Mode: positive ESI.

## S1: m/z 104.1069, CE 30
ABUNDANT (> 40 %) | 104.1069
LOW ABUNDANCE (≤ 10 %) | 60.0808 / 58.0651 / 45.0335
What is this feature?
Composition C5H14NO+; not identified further.
Peak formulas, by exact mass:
- m/z 45.0335 C2H5O+ (C3H9N lost)
- m/z 58.0651 C3H8N+ (C2H6O lost)
- m/z 60.0808 C3H10N+ (C2H4O lost)
- m/z 104.1069 C5H14NO+ (precursor)

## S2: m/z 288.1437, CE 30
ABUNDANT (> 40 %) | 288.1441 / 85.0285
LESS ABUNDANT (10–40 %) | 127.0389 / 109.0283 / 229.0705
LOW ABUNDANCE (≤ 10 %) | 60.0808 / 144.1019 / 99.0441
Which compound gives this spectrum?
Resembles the [M]+ spectrum of CAR 5:1 (m/z 244.1543); the precursor differs by +CO2. That gives C13H22NO6+. Likely change: a carboxyl group added. The scaffold is a hypothesis. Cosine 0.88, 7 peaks.
Peak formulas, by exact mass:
- m/z 60.0808 C3H10N+
- m/z 85.0285 C4H5O2+
- m/z 99.0441 C5H7O2+ (C8H15NO4 lost)
- m/z 127.0389 C6H7O3+ (C7H15NO3 lost)
- m/z 144.1019 C7H14NO2+ (C6H8O4 lost)
- m/z 229.0705 C10H13O6+ (C3H9N lost)
- m/z 288.1441 C13H22NO6+ (precursor)

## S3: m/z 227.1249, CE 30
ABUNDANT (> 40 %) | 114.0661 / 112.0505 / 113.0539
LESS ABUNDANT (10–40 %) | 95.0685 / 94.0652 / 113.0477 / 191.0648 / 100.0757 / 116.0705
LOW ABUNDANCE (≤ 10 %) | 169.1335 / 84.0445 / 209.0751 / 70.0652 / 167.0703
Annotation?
Composition C8H15N6O2+; not identified further.
Peak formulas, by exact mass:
- m/z 70.0652 C4H8N+ (C4H7N5O2 lost)
- m/z 84.0445 C4H6NO+ (C4H9N5O lost)
- m/z 100.0757 C5H10NO+ (C3H5N5O lost)
- m/z 112.0505 C4H6N3O+ (C4H9N3O lost)
- m/z 114.0661 C4H8N3O+ (C4H7N3O lost)

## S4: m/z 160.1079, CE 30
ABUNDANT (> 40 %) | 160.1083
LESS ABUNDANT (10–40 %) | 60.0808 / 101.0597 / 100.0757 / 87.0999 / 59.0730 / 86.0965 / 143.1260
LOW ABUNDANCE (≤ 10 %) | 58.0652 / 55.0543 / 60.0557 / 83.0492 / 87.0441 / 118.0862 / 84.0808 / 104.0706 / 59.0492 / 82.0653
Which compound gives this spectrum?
Likely formula C6H13N3O2 ([M+H]+, ion C6H14N3O2+).
Peak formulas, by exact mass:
- m/z 55.0543 C4H7+ (C2H7N3O2 lost)
- m/z 58.0652 C3H8N+ (C3H6N2O2 lost)
- m/z 59.0492 C3H7O+ (C3H7N3O lost)
- m/z 60.0808 C3H10N+ (C3H4N2O2 lost)
- m/z 82.0653 C5H8N+ (CH6N2O2 lost)
- m/z 83.0492 C5H7O+ (CH7N3O lost)
- m/z 84.0808 C5H10N+ (CH4N2O2 lost)
- m/z 86.0965 C5H12N+ (CH2N2O2 lost)
- m/z 87.0441 C4H7O2+ (C2H7N3 lost)
- m/z 100.0757 C5H10NO+ (CH4N2O lost)
- m/z 101.0597 C5H9O2+ (CH5N3 lost)
- m/z 104.0706 C4H10NO2+ (C2H4N2 lost)
- m/z 118.0862 C5H12NO2+ (CH2N2 lost)
- m/z 160.1083 C6H14N3O2+ (precursor)
Ranked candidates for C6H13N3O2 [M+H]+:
- delta-guanidinovaleric acid, N=C(N)NCCCCC(=O)O (38%)
- other (62%)

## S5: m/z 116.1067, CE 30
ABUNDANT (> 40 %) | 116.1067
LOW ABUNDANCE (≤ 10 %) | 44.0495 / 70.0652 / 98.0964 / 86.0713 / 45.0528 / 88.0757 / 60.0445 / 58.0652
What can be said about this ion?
Composition C6H14NO+; not identified further.
Peak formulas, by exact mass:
- m/z 44.0495 C2H6N+ (C4H8O lost)
- m/z 58.0652 C3H8N+ (C3H6O lost)
- m/z 60.0445 C2H6NO+ (C4H8 lost)
- m/z 70.0652 C4H8N+ (C2H6O lost)
- m/z 98.0964 C6H12N+ (H2O lost)
- m/z 116.1067 C6H14NO+ (precursor)
